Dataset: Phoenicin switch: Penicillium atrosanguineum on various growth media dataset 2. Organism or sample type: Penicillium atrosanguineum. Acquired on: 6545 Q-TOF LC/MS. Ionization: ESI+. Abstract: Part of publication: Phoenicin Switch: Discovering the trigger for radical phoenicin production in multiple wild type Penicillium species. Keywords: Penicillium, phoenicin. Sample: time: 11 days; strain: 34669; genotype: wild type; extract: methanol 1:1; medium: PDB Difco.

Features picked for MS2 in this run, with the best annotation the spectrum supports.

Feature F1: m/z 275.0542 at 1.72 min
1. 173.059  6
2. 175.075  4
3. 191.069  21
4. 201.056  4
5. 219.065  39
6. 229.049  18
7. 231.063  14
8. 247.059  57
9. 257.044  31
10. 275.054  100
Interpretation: C14H11O6+; most likely C14H10O6 as [M+H]+. No structure assigned.
Chance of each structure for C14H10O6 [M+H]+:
  6% 3,4,8,9-tetrahydroxy-1-methylbenzo[c]chromen-6-one, Cc1cc(O)c(O)c2oc(=O)c3cc(O)c(O)cc3c12
  4% 3,4,9,10-tetrahydroxy-8-methylbenzo[c]chromen-6-one, Cc1cc2c(=O)oc3c(O)c(O)ccc3c2c(O)c1O
  4% 1,2,3-trihydroxy-6-methoxyxanthen-9-one, COc1ccc2c(=O)c3c(O)c(O)c(O)cc3oc2c1
  86% something else

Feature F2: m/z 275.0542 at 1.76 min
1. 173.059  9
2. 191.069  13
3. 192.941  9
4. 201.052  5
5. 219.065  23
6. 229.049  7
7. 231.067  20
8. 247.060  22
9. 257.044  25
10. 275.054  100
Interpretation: Best ion formula, uncertain: C14H11O6+.
Chance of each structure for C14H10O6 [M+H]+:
  6% 3,4,8,9-tetrahydroxy-1-methylbenzo[c]chromen-6-one, Cc1cc(O)c(O)c2oc(=O)c3cc(O)c(O)cc3c12
  4% 3,4,9,10-tetrahydroxy-8-methylbenzo[c]chromen-6-one, Cc1cc2c(=O)oc3c(O)c(O)ccc3c2c(O)c1O
  4% 1,2,3-trihydroxy-6-methoxyxanthen-9-one, COc1ccc2c(=O)c3c(O)c(O)c(O)cc3oc2c1
  86% something else

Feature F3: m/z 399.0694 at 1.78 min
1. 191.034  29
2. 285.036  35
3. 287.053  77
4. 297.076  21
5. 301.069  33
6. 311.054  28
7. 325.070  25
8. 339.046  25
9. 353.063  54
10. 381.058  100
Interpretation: C20H15O9+; most likely C20H14O9 as [M+H]+. No structure assigned.

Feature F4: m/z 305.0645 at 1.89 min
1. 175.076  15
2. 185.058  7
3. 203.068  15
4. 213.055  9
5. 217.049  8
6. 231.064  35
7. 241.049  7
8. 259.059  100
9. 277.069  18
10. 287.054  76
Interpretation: C15H13O7+; most likely C15H12O7 as [M+H]+. No structure assigned.
Chance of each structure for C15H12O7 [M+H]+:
  12% Taxifolin, O=C1c2c(O)cc(O)cc2OC(c2ccc(O)c(O)c2)C1O
  88% something else

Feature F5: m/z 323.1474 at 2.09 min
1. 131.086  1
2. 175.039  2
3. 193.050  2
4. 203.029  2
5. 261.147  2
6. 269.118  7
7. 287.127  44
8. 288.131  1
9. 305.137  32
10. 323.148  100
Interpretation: Best ion formula, uncertain: C17H23O6+.

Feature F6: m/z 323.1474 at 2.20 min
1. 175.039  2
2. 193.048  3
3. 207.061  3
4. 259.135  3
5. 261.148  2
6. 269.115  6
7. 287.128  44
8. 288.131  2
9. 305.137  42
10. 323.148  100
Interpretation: C17H23O6+; most likely C17H22O6 as [M+H]+. No structure assigned.

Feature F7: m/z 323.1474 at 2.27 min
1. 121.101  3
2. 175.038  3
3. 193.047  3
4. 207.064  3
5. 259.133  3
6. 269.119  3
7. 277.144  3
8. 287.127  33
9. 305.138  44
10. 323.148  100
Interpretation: C17H23O6+; most likely C17H22O6 as [M+H]+. No structure assigned.

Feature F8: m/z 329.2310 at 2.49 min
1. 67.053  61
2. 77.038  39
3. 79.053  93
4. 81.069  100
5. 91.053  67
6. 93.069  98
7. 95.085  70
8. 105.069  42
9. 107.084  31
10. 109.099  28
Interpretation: The ion is C18H33O5+.

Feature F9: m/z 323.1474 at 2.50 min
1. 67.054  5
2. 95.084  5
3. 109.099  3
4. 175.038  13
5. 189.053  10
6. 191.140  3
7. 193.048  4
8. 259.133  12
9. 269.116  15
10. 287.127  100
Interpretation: C17H23O6+; most likely C17H22O6 as [M+H]+. No structure assigned.

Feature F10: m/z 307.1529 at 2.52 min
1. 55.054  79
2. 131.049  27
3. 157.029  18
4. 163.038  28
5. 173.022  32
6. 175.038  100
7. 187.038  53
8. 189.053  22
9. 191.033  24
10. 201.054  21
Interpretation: C17H23O5+; most likely C17H22O5 as [M+H]+. No structure assigned.
Chance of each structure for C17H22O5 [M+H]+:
  15% CCCCCCCC1CC2=CC(=O)C(C(=O)O)=C(O)C2=CO1
  85% something else

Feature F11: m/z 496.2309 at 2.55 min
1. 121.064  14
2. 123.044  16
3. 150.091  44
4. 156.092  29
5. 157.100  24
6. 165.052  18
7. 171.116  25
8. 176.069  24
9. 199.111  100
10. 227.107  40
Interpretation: The ion is C28H34NO7+.

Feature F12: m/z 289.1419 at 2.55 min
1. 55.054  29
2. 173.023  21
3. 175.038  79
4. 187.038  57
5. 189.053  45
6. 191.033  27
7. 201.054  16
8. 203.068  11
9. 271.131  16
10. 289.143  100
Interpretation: Best ion formula, uncertain: C17H21O4+.

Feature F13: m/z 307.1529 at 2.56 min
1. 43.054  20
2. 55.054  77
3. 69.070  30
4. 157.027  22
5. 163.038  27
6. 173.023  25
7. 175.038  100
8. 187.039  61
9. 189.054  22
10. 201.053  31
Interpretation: C17H23O5+; most likely C17H22O5 as [M+H]+. No structure assigned.
Chance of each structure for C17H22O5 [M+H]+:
  15% CCCCCCCC1CC2=CC(=O)C(C(=O)O)=C(O)C2=CO1
  85% something else

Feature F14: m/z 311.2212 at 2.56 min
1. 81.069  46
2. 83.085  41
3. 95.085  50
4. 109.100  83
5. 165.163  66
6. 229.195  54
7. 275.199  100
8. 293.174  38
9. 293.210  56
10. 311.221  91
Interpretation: The ion is C18H31O4+.

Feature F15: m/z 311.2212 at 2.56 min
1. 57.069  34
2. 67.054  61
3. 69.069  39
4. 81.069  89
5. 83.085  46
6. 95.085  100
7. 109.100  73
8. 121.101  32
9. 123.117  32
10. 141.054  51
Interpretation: The ion is C18H31O4+.

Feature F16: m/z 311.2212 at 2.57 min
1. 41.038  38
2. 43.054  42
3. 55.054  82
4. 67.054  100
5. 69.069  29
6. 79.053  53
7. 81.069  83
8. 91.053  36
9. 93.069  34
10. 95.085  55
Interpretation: The ion is C18H31O4+.

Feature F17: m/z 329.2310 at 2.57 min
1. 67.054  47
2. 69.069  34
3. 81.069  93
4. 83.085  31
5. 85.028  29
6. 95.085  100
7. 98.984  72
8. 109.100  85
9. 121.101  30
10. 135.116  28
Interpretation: C18H33O5+; most likely C18H32O5 as [M+H]+. No structure assigned.
Chance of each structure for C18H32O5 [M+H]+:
  23% CCCCCC1CCCCCC(O)CC(O)C(O)C=CC(=O)O1
  3% Aspicilin, CC1CCCCCCCCCCC(O)C(O)C(O)C=CC(=O)O1
  74% something else

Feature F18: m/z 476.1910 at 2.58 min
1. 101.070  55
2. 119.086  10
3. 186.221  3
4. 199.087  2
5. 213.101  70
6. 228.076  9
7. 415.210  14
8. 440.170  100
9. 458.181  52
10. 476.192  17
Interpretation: C25H26N5O5+; most likely C25H25N5O5 as [M+H]+. No structure assigned. Likely class: Diazanaphthalenes.
Chance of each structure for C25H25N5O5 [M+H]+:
  19% CC1(C)NC2N(C1=O)c1ccccc1C2(O)CC1C(=O)NC(C)(O)c2nc3ccccc3c(=O)n21 (in silico)
  81% something else

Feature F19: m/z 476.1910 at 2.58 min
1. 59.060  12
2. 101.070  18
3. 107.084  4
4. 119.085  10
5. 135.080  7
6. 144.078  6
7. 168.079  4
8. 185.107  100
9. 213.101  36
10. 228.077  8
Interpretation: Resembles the [M+H]+ spectrum of Scequinadoline I (CC(C)C1(O)NC(=O)C(CC2(O)c3ccccc3N3C(=O)C(C)(C)NC32)n2c1nc1ccccc1c2=O, m/z 504.2241); the precursor differs by -C2H4. So [M+H]+ of C25H25N5O5. The link is tentative.

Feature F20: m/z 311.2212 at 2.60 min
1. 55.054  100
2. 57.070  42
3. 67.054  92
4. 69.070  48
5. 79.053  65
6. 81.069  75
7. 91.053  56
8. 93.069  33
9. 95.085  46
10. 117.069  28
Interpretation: The ion is C18H31O4+.

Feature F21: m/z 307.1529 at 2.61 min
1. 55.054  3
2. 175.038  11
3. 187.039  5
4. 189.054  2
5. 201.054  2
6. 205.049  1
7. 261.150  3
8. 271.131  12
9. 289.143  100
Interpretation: C17H23O5+; most likely C17H22O5 as [M+H]+. No structure assigned.

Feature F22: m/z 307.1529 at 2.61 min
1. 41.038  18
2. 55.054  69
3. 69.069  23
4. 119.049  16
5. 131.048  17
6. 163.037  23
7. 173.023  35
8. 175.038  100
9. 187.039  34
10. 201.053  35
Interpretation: C17H23O5+; most likely C17H22O5 as [M+H]+. No structure assigned.
Chance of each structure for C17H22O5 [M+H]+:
  15% CCCCCCCC1CC2=CC(=O)C(C(=O)O)=C(O)C2=CO1
  85% something else

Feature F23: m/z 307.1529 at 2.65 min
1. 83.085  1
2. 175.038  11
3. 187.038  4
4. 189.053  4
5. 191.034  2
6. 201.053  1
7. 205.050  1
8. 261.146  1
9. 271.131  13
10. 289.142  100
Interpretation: C17H23O5+; most likely C17H22O5 as [M+H]+. No structure assigned.

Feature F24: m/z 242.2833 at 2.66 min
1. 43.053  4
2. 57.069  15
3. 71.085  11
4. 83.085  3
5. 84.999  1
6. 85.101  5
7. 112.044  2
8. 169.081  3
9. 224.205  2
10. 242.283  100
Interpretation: The ion is C16H36N+. Likely class: Organonitrogen compounds.

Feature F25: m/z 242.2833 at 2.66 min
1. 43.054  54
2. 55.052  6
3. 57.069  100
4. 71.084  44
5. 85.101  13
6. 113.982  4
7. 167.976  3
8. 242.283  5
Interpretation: The ion is C16H36N+. Likely class: Organonitrogen compounds.

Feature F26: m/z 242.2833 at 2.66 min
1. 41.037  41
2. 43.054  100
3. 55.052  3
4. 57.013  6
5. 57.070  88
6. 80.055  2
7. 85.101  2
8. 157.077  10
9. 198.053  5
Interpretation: The ion is C16H36N+. Likely class: Organonitrogen compounds.

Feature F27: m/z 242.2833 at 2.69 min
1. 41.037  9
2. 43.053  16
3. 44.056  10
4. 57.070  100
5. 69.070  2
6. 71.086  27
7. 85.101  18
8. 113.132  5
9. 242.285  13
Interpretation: The ion is C16H36N+. Likely class: Organonitrogen compounds.

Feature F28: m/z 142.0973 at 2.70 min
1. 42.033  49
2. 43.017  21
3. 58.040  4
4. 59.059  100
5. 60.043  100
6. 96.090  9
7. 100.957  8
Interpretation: C6H12N3O+; most likely C6H11N3O as [M+H]+. No structure assigned.

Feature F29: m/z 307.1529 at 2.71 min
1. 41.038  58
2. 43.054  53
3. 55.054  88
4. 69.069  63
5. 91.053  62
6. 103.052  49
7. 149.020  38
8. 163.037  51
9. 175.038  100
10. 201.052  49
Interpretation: C17H23O5+; most likely C17H22O5 as [M+H]+. No structure assigned.
Chance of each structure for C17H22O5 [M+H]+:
  28% CCCCCCCC1CC2=CC(=O)C(C(=O)O)=C(O)C2=CO1
  72% something else

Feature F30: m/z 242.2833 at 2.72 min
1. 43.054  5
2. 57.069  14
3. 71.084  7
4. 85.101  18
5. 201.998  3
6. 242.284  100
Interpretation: The ion is C16H36N+. Likely class: Organonitrogen compounds.

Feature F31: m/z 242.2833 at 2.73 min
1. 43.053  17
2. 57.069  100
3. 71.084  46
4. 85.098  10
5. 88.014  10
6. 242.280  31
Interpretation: The ion is C16H36N+. Likely class: Organonitrogen compounds.

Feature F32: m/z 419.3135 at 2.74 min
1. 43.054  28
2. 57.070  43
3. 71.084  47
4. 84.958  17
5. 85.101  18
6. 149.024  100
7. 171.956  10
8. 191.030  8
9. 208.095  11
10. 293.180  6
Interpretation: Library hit: Bis(3,5,5-trimethylhexyl) phthalate; C26H42O4; [M+H]+; CC(CCOC(=O)c1ccccc1C(=O)OCCC(C)CC(C)(C)C)CC(C)(C)C. Ambiguous: Diisononyl phthalate (CC(C)CCCCCCOC(=O)c1ccccc1C(=O)OCCCCCCC(C)C) fits too.

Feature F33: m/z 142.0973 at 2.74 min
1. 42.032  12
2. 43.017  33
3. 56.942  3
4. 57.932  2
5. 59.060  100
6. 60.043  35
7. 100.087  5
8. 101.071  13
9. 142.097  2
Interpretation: C6H12N3O+; most likely C6H11N3O as [M+H]+. No structure assigned.

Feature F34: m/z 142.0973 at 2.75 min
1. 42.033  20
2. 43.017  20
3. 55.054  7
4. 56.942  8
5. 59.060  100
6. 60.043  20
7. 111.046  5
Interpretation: C6H12N3O+; most likely C6H11N3O as [M+H]+. No structure assigned.

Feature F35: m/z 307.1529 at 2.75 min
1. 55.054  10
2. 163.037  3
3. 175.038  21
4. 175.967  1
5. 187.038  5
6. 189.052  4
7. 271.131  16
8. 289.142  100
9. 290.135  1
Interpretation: C17H23O5+; most likely C17H22O5 as [M+H]+. No structure assigned.

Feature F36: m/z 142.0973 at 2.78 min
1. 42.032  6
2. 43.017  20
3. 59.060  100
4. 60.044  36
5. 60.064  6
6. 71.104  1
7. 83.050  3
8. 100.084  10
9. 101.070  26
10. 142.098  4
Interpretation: C6H12N3O+; most likely C6H11N3O as [M+H]+. No structure assigned. Likely class: Carboxylic acids and derivatives.

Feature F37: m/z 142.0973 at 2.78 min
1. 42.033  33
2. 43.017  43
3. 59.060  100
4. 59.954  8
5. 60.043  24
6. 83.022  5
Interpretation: C6H12N3O+; most likely C6H11N3O as [M+H]+. No structure assigned.

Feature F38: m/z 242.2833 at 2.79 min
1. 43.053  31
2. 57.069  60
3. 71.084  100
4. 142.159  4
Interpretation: The ion is C16H36N+. Likely class: Organonitrogen compounds.
